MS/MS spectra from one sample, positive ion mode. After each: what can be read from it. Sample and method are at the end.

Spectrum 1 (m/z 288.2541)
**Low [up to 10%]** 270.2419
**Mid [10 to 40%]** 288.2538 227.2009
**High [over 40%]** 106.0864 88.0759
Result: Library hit: Lauryl diethanolamide; C16H33NO3; [M+H]+; CCCCCCCCCCCC(=O)N(CCO)CCO. Chain, branch and double-bond positions are not determined. (Lipids and lipid-like molecules > Fatty Acyls).
Fragment ions: 88.0759: C4H10NO+; 106.0864: C4H12NO2+; 227.2009: C14H27O2+ (C2H7NO lost); 270.2419: C16H32NO2+ (H2O lost); 288.2538: precursor

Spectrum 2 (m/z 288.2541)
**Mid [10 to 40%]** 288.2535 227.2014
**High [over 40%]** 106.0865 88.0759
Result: Putatively Lauryl diethanolamide (C16H33NO3, [M+H]+): CCCCCCCCCCCC(=O)N(CCO)CCO Chain, branch and double-bond positions are not determined. (Lipids and lipid-like molecules / Fatty Acyls).
Fragment ions: 88.0759: C4H10NO+; 106.0865: C4H12NO2+; 227.2014: C14H27O2+ (C2H7NO lost); 288.2535: precursor

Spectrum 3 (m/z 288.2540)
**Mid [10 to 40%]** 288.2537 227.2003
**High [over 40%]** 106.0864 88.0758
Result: [M+H]+, C16H33NO3, CCCCCCCCCCCC(=O)N(CCO)CCO, Lauryl diethanolamide [level 2] The spectrum does not place double bonds or branches. (Lipids and lipid-like molecules > Fatty Acyls).
Fragment ions: 88.0758: C4H10NO+; 106.0864: C4H12NO2+; 227.2003: C14H27O2+ (C2H7NO lost); 288.2537: precursor

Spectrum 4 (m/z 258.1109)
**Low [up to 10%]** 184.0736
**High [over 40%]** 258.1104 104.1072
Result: [M+H]+, C8H20NO6P, C(C[N+](C)(C)C)OP(=O)([O-])OCC(O)CO, Glycero-3-phosphocholine [level 2]. (Lipids and lipid-like molecules > Glycerophospholipids).
Fragment ions: 104.1072: C5H14NO+ choline; 184.0736: C5H15NO4P+ phosphocholine head group; 258.1104: precursor

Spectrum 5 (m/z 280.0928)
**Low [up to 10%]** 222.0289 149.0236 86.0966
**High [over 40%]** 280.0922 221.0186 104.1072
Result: [M+Na]+ of C8H20NO6P: Glycero-3-phosphocholine, C[N+](C)(C)CCOP(=O)([O-])OCC(O)CO. Likely class: Glycerophospholipids. Estimated probability 0.97.
Fragment ions: 86.0966: C5H12N+; 104.1072: C5H14NO+ choline; 221.0186: C5H11NaO6P+ (piece *CCOP(=O)([O-])OCC(O)CO); 280.0922: precursor
Chance of each structure for C8H20NO6P [M+Na]+: Glycero-3-phosphocholine, C[N+](C)(C)CCOP(=O)([O-])OCC(O)CO: 97%; not listed: 3%

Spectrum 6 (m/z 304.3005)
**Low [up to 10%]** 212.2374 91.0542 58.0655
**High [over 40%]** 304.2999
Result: [M]+ of C21H38N: Benzododecinium, CCCCCCCCCCCC[N+](C)(C)Cc1ccccc1, or an isomer much like it. Likely class: Benzene and substituted derivatives. Estimated probability 0.96.
Fragment ions: 58.0655: C3H8N+; 91.0542: C7H7+; 212.2374: C14H30N+ (C7H8 lost); 304.2999: precursor
Chance of each structure for C21H38N [M]+: Benzododecinium, CCCCCCCCCCCC[N+](C)(C)Cc1ccccc1: 96%; not listed: 4%

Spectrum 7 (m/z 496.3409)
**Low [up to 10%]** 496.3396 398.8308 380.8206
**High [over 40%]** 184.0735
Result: Composition C24H51NO7P+; not identified further. Likely class: Glycerophospholipids. Estimated probability 0.99.
Fragment ions: 184.0735: C5H15NO4P+; 496.3396: precursor

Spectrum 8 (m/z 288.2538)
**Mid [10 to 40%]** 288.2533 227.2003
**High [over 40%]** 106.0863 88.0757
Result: Neutral formula C16H33NO3 ([M+H]+); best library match Lauryl diethanolamide, SMILES CCCCCCCCCCCC(=O)N(CCO)CCO. Chain isomers are possible. Compound class: Lipids and lipid-like molecules / Fatty Acyls.
Fragment ions: 88.0757: C4H10NO+; 106.0863: C4H12NO2+; 227.2003: C14H27O2+ (C2H7NO lost); 288.2533: precursor

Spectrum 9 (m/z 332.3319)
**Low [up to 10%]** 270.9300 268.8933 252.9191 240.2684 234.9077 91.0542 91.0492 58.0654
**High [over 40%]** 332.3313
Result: [M]+ of C23H42N: Benzyl-dimethyl-tetradecylammonium, CCCCCCCCCCCCCC[N+](C)(C)Cc1ccccc1, or an isomer much like it. Likely class: Benzene and substituted derivatives. Estimated probability 0.97.
Fragment ions: 58.0654: C3H8N+; 91.0542: C7H7+; 240.2684: C16H34N+ (C7H8 lost); 332.3313: precursor
Chance of each structure for C23H42N [M]+: Benzyl-dimethyl-tetradecylammonium, CCCCCCCCCCCCCC[N+](C)(C)Cc1ccccc1: 97%; not listed: 3%

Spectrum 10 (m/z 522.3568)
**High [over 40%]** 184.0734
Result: Composition C26H53NO7P+; not identified further. Likely class: Glycerophospholipids. Estimated probability 0.95.
Fragment ions: 184.0734: C5H15NO4P+

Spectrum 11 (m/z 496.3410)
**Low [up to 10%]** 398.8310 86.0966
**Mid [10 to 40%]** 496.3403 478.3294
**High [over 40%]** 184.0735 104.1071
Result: Fragments are those of a lysophosphatidylcholine. Mass fits LPC 16:0, C24H50NO7P, as [M+H]+. The spectrum gives chain length, not branching or attachment site.
Fragment ions: 86.0966: C5H12N+; 104.1071: C5H14NO+; 184.0735: C5H15NO4P+; 478.3294: C24H49NO6P+ (H2O lost); 496.3403: precursor

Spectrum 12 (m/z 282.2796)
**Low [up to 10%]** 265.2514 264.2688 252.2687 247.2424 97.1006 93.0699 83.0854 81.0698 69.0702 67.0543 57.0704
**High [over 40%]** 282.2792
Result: Composition C18H36NO+; not identified further. Estimated probability 1.00.
Fragment ions: 57.0704: C4H9+; 67.0543: C5H7+; 69.0702: C5H9+; 81.0698: C6H9+; 83.0854: C6H11+; 93.0699: C7H9+; 97.1006: C7H13+; 247.2424: C18H31+ (H2O + NH3 lost); 252.2687: C17H34N+ (CH2O lost); 264.2688: C18H34N+ (H2O lost); 282.2792: precursor

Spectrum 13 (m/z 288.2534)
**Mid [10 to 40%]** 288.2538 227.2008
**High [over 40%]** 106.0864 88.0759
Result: [M+H]+ of C16H33NO3: Lauryl diethanolamide, CCCCCCCCCCCC(=O)N(CCO)CCO, or an isomer much like it. Likely class: Fatty Acyls. Estimated probability 0.99.
Fragment ions: 88.0759: C4H10NO+; 106.0864: C4H12NO2+; 227.2008: C14H27O2+ (C2H7NO lost); 288.2538: precursor
Chance of each structure for C16H33NO3 [M+H]+: Lauryl diethanolamide, CCCCCCCCCCCC(=O)N(CCO)CCO: 16%; not listed: 84%

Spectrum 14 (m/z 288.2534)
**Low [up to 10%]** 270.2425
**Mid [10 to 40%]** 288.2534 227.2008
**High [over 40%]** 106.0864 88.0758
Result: Neutral formula C16H33NO3 ([M+H]+); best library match Lauryl diethanolamide, SMILES CCCCCCCCCCCC(=O)N(CCO)CCO. Branching and double-bond position are not determined by this spectrum. Belongs to Lipids and lipid-like molecules / Fatty Acyls.
Fragment ions: 88.0758: C4H10NO+; 106.0864: C4H12NO2+; 227.2008: C14H27O2+ (C2H7NO lost); 270.2425: C16H32NO2+ (H2O lost); 288.2534: precursor

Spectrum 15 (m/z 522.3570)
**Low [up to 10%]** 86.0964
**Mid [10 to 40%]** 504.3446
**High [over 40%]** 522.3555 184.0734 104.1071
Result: LPC 18:1, C26H52NO7P, [M+H]+; lysophosphatidylcholine by its class-specific fragments.
Fragment ions: 86.0964: C5H12N+; 104.1071: C5H14NO+; 184.0734: C5H15NO4P+; 504.3446: C26H51NO6P+ (H2O lost); 522.3555: precursor

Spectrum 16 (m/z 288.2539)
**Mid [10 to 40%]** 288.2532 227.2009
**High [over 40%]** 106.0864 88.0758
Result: [M+H]+, C16H33NO3, CCCCCCCCCCCC(=O)N(CCO)CCO, Lauryl diethanolamide [level 2] Chain, branch and double-bond positions are not determined. Class: Lipids and lipid-like molecules > Fatty Acyls.
Fragment ions: 88.0758: C4H10NO+; 106.0864: C4H12NO2+; 227.2009: C14H27O2+ (C2H7NO lost); 288.2532: precursor

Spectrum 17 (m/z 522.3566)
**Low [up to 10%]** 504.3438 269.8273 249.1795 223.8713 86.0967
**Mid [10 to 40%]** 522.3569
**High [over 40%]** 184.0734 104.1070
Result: LPC 18:1, C26H52NO7P, [M+H]+; lysophosphatidylcholine by its class-specific fragments.
Fragment ions: 86.0967: C5H12N+; 104.1070: C5H14NO+; 184.0734: C5H15NO4P+; 504.3438: C26H51NO6P+ (H2O lost); 522.3569: precursor

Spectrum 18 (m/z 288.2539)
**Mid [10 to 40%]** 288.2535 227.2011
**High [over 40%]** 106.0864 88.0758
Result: Lauryl diethanolamide, C16H33NO3, [M+H]+, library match (level 2). SMILES C(CCCCCCC)CCCC(=O)N(CCO)CCO Chain, branch and double-bond positions are not determined. (Lipids and lipid-like molecules > Fatty Acyls).
Fragment ions: 88.0758: C4H10NO+; 106.0864: C4H12NO2+; 227.2011: C14H27O2+ (C2H7NO lost); 288.2535: precursor

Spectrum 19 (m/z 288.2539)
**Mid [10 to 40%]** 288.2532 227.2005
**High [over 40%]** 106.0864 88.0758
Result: [M+H]+ of C16H33NO3: Lauryl diethanolamide, CCCCCCCCCCCC(=O)N(CCO)CCO, or an isomer much like it. Likely class: Fatty Acyls. Estimated probability 0.99.
Fragment ions: 88.0758: C4H10NO+; 106.0864: C4H12NO2+; 227.2005: C14H27O2+ (C2H7NO lost); 288.2532: precursor
Chance of each structure for C16H33NO3 [M+H]+: Lauryl diethanolamide, CCCCCCCCCCCC(=O)N(CCO)CCO: 16%; not listed: 84%

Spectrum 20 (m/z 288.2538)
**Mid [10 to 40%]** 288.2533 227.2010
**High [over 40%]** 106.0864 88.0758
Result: Putatively Lauryl diethanolamide (C16H33NO3, [M+H]+): OCCN(CCO)C(=O)CCCCCCCCCCC Chain, branch and double-bond positions are not determined. Class: Lipids and lipid-like molecules / Fatty Acyls.
Fragment ions: 88.0758: C4H10NO+; 106.0864: C4H12NO2+; 227.2010: C14H27O2+ (C2H7NO lost); 288.2533: precursor

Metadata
Species: Homo sapiens
MS platform: Thermo Q Exactive Orbitrap
Study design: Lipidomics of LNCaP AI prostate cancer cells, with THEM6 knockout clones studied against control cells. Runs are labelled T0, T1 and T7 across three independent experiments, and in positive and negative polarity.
Method: positive polarity, reversed-phase C18
Material: LNCaP AI cells
Strain: LNCaP AI
Extract: butanol-methanol (1:1)
Sample: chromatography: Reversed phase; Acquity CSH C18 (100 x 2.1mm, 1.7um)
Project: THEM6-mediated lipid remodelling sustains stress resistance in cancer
